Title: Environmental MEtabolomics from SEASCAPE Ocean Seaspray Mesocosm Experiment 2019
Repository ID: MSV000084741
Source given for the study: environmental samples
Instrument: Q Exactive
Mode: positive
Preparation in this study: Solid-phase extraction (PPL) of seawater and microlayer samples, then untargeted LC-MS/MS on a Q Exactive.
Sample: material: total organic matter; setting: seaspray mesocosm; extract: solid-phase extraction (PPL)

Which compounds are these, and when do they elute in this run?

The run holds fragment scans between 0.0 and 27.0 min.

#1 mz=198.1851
198.1853/1.000 C12H24NO+ precursor; 180.1109/0.006; 179.9936/0.011; 170.0960/0.013; 142.1227/0.055 C8H16NO+; 136.0213/0.007; 104.0495/0.006; 95.0491/0.005 C6H7O+; 86.0600/0.007 C4H8NO+
#2 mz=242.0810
242.0816/0.247 C14H12NO3+ precursor; 224.0706/1.000 C14H10NO2+; 210.1488/0.032; 196.0757/0.047 C13H10NO+; 182.0600/0.589 C12H8NO+; 128.0706/0.023
#3 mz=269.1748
269.1750/0.048 C15H25O4+ precursor; 254.1291/0.083; 254.1049/0.051; 251.1421/0.046; 241.1008/0.069; 227.1424/0.065; 223.1495/0.041; 213.1124/0.435 C11H17O4+; 209.1319/0.062; 195.1016/1.000 C11H15O3+; 177.0911/0.202; 167.1070/0.039; 153.0908/0.088 C9H13O2+; 149.0959/0.048 C10H13O+; 137.0597/0.112 C8H9O2+; 135.0807/0.067 C9H11O+; 109.0650/0.042 C7H9O+; 107.0870/0.038
#4 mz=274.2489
274.2491/1.000 C14H32N3O2+ precursor; 257.2225/0.323 C14H29N2O2+; 256.2390/0.009; 232.2272/0.070 C13H30NO2+; 117.0657/0.033 C4H9N2O2+; 116.0818/0.061 C4H10N3O+; 101.0708/0.016 C4H9N2O+; 99.0551/0.075 C4H7N2O+; 74.0599/0.070 C3H8NO+; 72.0554/0.014
#5 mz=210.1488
210.1489/0.776 C12H20NO2+ precursor; 195.0801/0.022; 190.0410/0.025; 182.1542/0.044 C11H20NO+; 128.0705/1.000 C6H10NO2+; 111.0441/0.030; 110.0599/0.049 C6H8NO+; 96.0442/0.266 C5H6NO+; 83.0853/0.049 C6H11+
#6 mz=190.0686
190.0670/1.000 C11H12NS+ precursor; 175.0454/0.014 C10H9NS+•; 162.0905/0.007; 162.0375/0.041 C9H8NS+; 149.0294/0.008 C8H7NS+•; 148.0218/0.050 C8H6NS+
#7 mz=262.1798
262.1801/1.000 C16H24NO2+ precursor; 247.1110/0.006; 245.0939/0.010; 244.1695/0.104 C16H22NO+; 242.0743/0.006; 234.1852/0.016 C15H24NO+; 220.1121/0.013; 192.1023/0.005 C11H14NO2+; 178.0499/0.012; 140.0706/0.051 C7H10NO2+; 135.1167/0.012 C10H15+; 122.0596/0.023 C7H8NO+
#8 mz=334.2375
334.2379/1.000 C20H32NO3+ precursor; 316.2274/0.216 C20H30NO2+; 292.2273/0.353 C18H30NO2+; 274.2166/0.771 C18H28NO+; 257.1902/0.206 C18H25O+; 239.1792/0.288 C18H23+; 215.1793/0.139 C16H23+; 147.1169/0.173 C11H15+; 145.1011/0.161 C11H13+; 133.1011/0.188 C10H13+; 121.1010/0.130 C9H13+; 119.0855/0.205 C9H11+; 109.1010/0.237 C8H13+; 107.0854/0.222 C8H11+; 105.0697/0.137 C8H9+; 95.0854/0.219 C7H11+; 93.0696/0.490 C7H9+; 81.0697/0.147 C6H9+

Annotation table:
1 (198.1851): The ion is C12H24NO+. Possibly formed in the source. Observed at 12.73 min.
2 (242.0810): Ion C14H12NO3+, likely [M+H]+ of C14H11NO3; structure open. (p = 0.86). Observed at 12.01 min.
3 (269.1748): Ion C15H25O4+, likely [M+H]+ of C15H24O4; structure open. Observed at 12.04 min.
4 (274.2489): Ion C14H32N3O2+, likely [M+H]+ of C14H31N3O2; structure open. Observed at 12.16 min.
Possible structures for C14H31N3O2 [M+H]+ (probability): 2-(3-decoxy-2-hydroxypropyl)guanidine, CCCCCCCCCCOCC(O)CN=C(N)N (0.48); none of these (0.52)
5 (210.1488): The ion is C12H20NO2+. Observed at 12.37 min.
6 (190.0686): The ion is C11H12NS+. Observed at 12.28 min.
7 (262.1798): The ion is C16H24NO2+. (p = 1.00). Observed at 12.41 min.
8 (334.2375): The ion is C20H32NO3+. Class: Steroids and steroid derivatives. Observed at 13.31 min.
